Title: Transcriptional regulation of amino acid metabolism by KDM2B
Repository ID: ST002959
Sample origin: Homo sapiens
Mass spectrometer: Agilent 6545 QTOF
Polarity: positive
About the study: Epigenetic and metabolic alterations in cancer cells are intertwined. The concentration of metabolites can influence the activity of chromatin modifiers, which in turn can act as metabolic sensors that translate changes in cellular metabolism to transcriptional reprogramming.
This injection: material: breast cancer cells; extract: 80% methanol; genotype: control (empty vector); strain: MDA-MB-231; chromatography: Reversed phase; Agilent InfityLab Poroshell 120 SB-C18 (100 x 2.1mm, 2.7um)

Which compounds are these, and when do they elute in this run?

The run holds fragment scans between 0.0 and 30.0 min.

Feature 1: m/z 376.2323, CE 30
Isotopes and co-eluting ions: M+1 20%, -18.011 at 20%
59.0501 155 C3H7O+
88.0769 373
93.0706 132 C7H9+
95.0862 189 C7H11+
97.0652 999 C6H9O+
99.0450 712 C5H7O2+
101.0599 628 C5H9O2+
107.0858 146 C8H11+
109.1013 246 C8H13+
111.0809 344 C7H11O+
113.0601 289 C6H9O2+
115.0761 524 C6H11O2+
121.1022 184 C9H13+
123.0814 687 C8H11O+
137.0963 494 C9H13O+
153.0901 296
155.1058 188
157.0869 230 C8H13O3+
165.0926 145
169.0868 292 C9H13O3+
199.0980 651 C10H15O4+
209.1171 158
Annotation: The ion is C18H34NO7+. RT 9.9 min.

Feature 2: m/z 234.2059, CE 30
57.0708 38 C4H9+
58.0663 23 C3H8N+
67.0791 19
74.0607 34 C3H8NO+
86.0970 130 C5H12N+
88.0221 36
104.0714 201 C4H10NO2+
110.0390 17
111.0442 20
113.0601 21 C6H9O2+
122.0811 89 C4H12NO3+
153.0919 29
173.0809 23
175.1114 40
179.1059 57
186.1862 229 C11H24NO+ (CH4O2 lost)
193.1236 20
199.0980 33
216.1232 22
217.1090 50
234.2074 999 precursor
Annotation: The ion is C12H28NO3+. Class: Organonitrogen compounds. RT 10.1 min.
Chance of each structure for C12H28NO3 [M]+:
  CCCCCCCC[N+](CO)(CO)CCO (in silico): 6%
  CCCCCCCC[N+](O)(CCO)CCO (in silico): 5%
  not listed: 89%

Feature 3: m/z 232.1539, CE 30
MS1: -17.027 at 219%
57.0708 131 C4H9+
95.0167 71
107.0858 92 C8H11+
109.1013 138 C8H13+
113.0601 73 C6H9O2+
133.1007 394 C10H13+ (CH9NO4 lost)
137.0963 138 C9H13O+ (C2H9NO3 lost)
151.1115 282 C10H15O+ (CH7NO3 lost)
155.1076 118 C9H15O2+ (C2H7NO2 lost)
158.0285 84
161.0965 77 C11H13O+ (H9NO3 lost)
165.0906 271 C10H13O2+ (CH9NO2 lost)
169.1223 221 C10H17O2+ (CH5NO2 lost)
174.1280 424
177.1309 140
179.1059 111
183.1024 113 C10H15O3+ (CH7NO lost)
189.1390 134
197.1172 146 C11H17O3+ (H2O + NH3 lost)
201.1115 88
214.1806 72
215.1288 999 C11H19O4+ (NH3 lost)
Annotation: C11H22NO4+; most likely C11H18O4 as [M+NH4]+. No structure assigned. RT 9.9 min.

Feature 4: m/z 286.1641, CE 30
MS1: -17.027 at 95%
79.8806 42
95.0501 90 C6H7O+
107.0501 202 C7H7O+
111.1175 73 C8H15+
113.0601 64 C6H9O2+
119.0863 999 C9H11+
135.0802 360 C9H11O+
153.0919 57 C9H13O2+
170.1536 235 C10H20NO+
207.1380 54 C13H19O2+ (CH5NO3 lost)
Annotation: The ion is C14H24NO5+. RT 10.4 min.

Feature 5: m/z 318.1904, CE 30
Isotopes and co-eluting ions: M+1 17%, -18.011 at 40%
58.0663 229
72.9526 97
88.0769 167
95.0862 108 C7H11+
97.0653 213 C6H9O+
99.0451 113 C5H7O2+
101.0602 136 C5H9O2+
109.1024 93 C8H13+
111.0807 581 C7H11O+
113.0600 999 C6H9O2+
123.0815 138 C8H11O+
139.0753 126 C8H11O2+
155.1076 88 C9H15O2+
157.0869 84 C8H13O3+
161.9317 97
177.1287 126 C12H17O+
195.1374 203
205.1227 113 C13H17O2+
223.1326 406
Annotation: The ion is C15H28NO6+. RT 10.3 min.

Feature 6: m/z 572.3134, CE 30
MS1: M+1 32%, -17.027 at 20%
86.0606 51 C4H8NO+
114.0552 73 C5H8NO2+
160.0601 999 C6H10NO4+
Annotation: The ion is C22H46N5O12+. Class: Carboxylic acids and derivatives. RT 9.9 min.
Chance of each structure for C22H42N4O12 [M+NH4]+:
  [N-]=[N+]=NCCOCCOCCOCCOCCOCCOCCOCCOCCNC(=O)COCC(=O)O: 19%
  not listed: 81%

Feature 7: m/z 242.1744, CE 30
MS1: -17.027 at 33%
58.0659 227 C3H8N+
67.0551 144 C5H7+
81.0706 197 C6H9+
83.0861 262 C6H11+
95.0861 413 C7H11+
97.0653 191 C6H9O+
109.0656 177 C7H9O+
113.0601 145 C6H9O2+
119.0864 114 C9H11+
121.1022 146 C9H13+
123.0815 219 C8H11O+
133.1024 134 C10H13+
135.1174 278 C10H15+
137.1328 212 C10H17+
147.1176 145 C11H15+ (C2H9NO3 lost)
161.1329 999 C12H17+ (CH7NO3 lost)
171.1173 181 C13H15+ (H9NO3 lost)
179.1421 760
183.9135 112
189.1285 430 C13H17O+ (2 H2O + NH3 lost)
207.1378 530 C13H19O2+ (H2O + NH3 lost)
225.1503 407
Annotation: The ion is C13H24NO3+. RT 10.6 min.

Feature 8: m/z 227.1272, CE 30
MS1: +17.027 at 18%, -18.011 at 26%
57.0708 158 C4H9+
69.0706 174 C5H9+
81.0706 218 C6H9+
83.0861 157 C6H11+
90.9768 226
93.0706 206 C7H9+
95.0863 368 C7H11+
109.0654 396 C7H9O+
113.0601 212 C6H9O2+
121.1022 522 C9H13+
123.0803 999 C8H11O+
135.0802 174 C9H11O+ (C3H8O3 lost)
137.1327 691 C10H17+ (C2H2O4 lost)
149.0953 398
163.1127 291 C11H15O+ (CH2O2 + H2O lost)
167.1066 219 C10H15O2+ (C2H4O2 lost)
169.0864 556 C9H13O3+ (C3H6O lost)
181.1234 216 C11H17O2+ (CH2O2 lost)
184.1005 155
191.1081 161 C12H15O2+ (2 H2O lost)
197.1637 380
209.1171 158 C12H17O3+ (H2O lost)
Annotation: C12H19O4+; most likely C12H18O4 as [M+H]+. No structure assigned. RT 10.6 min.

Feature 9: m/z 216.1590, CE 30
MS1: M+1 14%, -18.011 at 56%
69.0707 44 C5H9+
97.0653 41 C6H9O+
135.1174 210 C10H15+ (CH7NO3 lost)
152.1441 166 C10H18N+ (CH2O2 + H2O lost)
153.1280 178 C10H17O+ (CH5NO2 lost)
163.1127 47 C11H15O+ (2 H2O + NH3 lost)
170.1534 133
171.1484 60
180.1380 134 C11H18NO+ (2 H2O lost)
198.1502 999 C11H20NO2+ (H2O lost)
199.1513 45
Annotation: C11H22NO3+; most likely C11H21NO3 as [M+H]+. No structure assigned. RT 10.7 min.
Chance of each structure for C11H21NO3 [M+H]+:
  11-amino-11-oxoundecanoic acid, NC(=O)CCCCCCCCCC(=O)O (in silico): 19%
  11-amino-2-oxoundecanoic acid, NCCCCCCCCCC(=O)C(=O)O: 3%
  not listed: 78%

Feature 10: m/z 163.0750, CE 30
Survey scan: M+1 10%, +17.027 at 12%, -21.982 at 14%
55.9352 64
71.9303 74
72.9377 56
84.9603 71
89.9405 43
90.9487 58
102.9685 74
105.0336 46 C7H5O+ (C3H6O lost)
105.9357 305
117.0699 278 C9H9+ (CH2O2 lost)
117.9459 60
123.9459 108
145.0645 999 C10H9O+ (H2O lost)
146.0688 46
149.9611 90
163.0752 300 precursor
Annotation: C10H11O2+; most likely C10H10O2 as [M+H]+. No structure assigned. RT 10.2 min.

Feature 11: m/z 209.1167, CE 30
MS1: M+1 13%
83.0496 999 C5H7O+
109.0656 168 C7H9O+
111.0442 47 C6H7O2+ (C6H10O lost)
121.1009 44 C9H13+ (C3H4O3 lost)
149.0593 49 C9H9O2+ (C3H8O lost)
167.1058 77
209.1171 684 precursor
Annotation: The ion is C12H17O3+. RT 10.4 min.

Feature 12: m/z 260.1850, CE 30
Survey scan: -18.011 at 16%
57.0708 275 C4H9+
83.0861 394 C6H11+
95.0862 437 C7H11+
97.0653 365 C6H9O+
111.0443 245 C6H7O2+
121.1022 404 C9H13+
141.0547 535 C7H9O3+
161.1329 999 C12H17+ (CH9NO4 lost)
163.1483 392 C12H19+ (CH7NO4 lost)
169.0493 395
179.1446 491 C12H19O+ (CH7NO3 lost)
181.1581 418
187.0593 590
189.1266 554
195.1374 320
196.1705 447 C12H22NO+ (CH2O2 + H2O lost)
198.1846 674
200.1647 974 C11H22NO2+ (C2H4O2 lost)
207.1373 980
224.1638 363
225.1506 288
243.1589 403 C13H23O4+ (NH3 lost)
Annotation: The ion is C13H26NO4+. RT 10.6 min.

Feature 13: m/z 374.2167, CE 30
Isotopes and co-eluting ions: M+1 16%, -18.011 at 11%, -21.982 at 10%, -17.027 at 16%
57.0708 179 C4H9+
58.0663 651
70.0561 260
88.0762 214
97.0653 135 C6H9O+
98.9853 221
109.0656 298 C7H9O+
113.0601 396 C6H9O2+
121.1022 136 C9H13+
123.0802 337 C8H11O+
127.0744 98
137.0963 128 C9H13O+
140.1437 769
153.0902 108
169.0867 999 C9H13O3+
169.2204 95
191.1432 241 C13H19O+
209.1544 103 C13H21O2+
215.1442 104 C15H19O+
261.1492 163 C16H21O3+
306.2407 98
312.9832 112
Annotation: The ion is C18H32NO7+. RT 10.3 min.

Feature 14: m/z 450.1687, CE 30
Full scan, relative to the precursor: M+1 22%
70.0661 111 C4H8N+
116.0708 999 C5H10NO2+
160.0428 202 C6H10NO2S+
176.0711 98 C10H10NO2+
Annotation: The ion is C21H28N3O6S+. Class: Carboxylic acids and derivatives. RT 10.2 min.

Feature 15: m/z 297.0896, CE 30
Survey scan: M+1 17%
58.0659 62 C3H8N+
76.0224 84 C2H6NS+
91.0549 389 C7H7+
120.0809 930 C8H10N+
122.0276 554 C3H8NO2S+
133.0442 57 C4H9N2OS+
148.0766 864 C9H10NO+
161.0382 423
176.0711 999 C10H10NO2+
177.0750 48
179.0491 97 C5H11N2O3S+
279.0778 45
Annotation: C13H17N2O4S+; most likely C13H16N2O4S as [M+H]+. No structure assigned. Class: Carboxylic acids and derivatives. RT 10.2 min.
Chance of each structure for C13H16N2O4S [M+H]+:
  O=C(Cc1ccccc1)NCC(=O)NC(CS)C(=O)O (in silico): 22%
  not listed: 78%

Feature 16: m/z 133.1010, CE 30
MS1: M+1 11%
56.9431 118
72.9378 61
74.9537 73
86.0969 64
88.0221 396
88.9688 55
90.9480 95
93.0706 80 C7H9+ (C3H4 lost)
104.9632 160
105.0705 999 C8H9+ (C2H4 lost)
106.0735 66
118.9432 119
122.9741 50
133.1010 768 precursor
Annotation: The ion is C10H13+. RT 9.9 min.

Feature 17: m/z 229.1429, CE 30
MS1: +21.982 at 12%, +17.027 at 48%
57.0708 94 C4H9+
69.0706 76 C5H9+
81.0706 70 C6H9+
83.0868 66 C6H11+
88.0761 172
91.0551 90 C7H7+
93.0706 74 C7H9+
95.0862 88 C7H11+
97.0653 96 C6H9O+
107.0858 95 C8H11+
109.1014 280 C8H13+
111.0809 84 C7H11O+
122.1044 62
123.0802 124 C8H11O+
133.1008 635 C10H13+ (C2H8O4 lost)
151.1118 531 C10H15O+ (C2H6O3 lost)
161.0965 151 C11H13O+ (CH8O3 lost)
179.1056 373
184.1692 64
194.1279 63
197.1172 167 C11H17O3+ (CH4O lost)
215.1292 999 C11H19O4+ (CH2 lost)
Annotation: C12H21O4+; most likely C12H20O4 as [M+H]+. No structure assigned. RT 9.9 min.
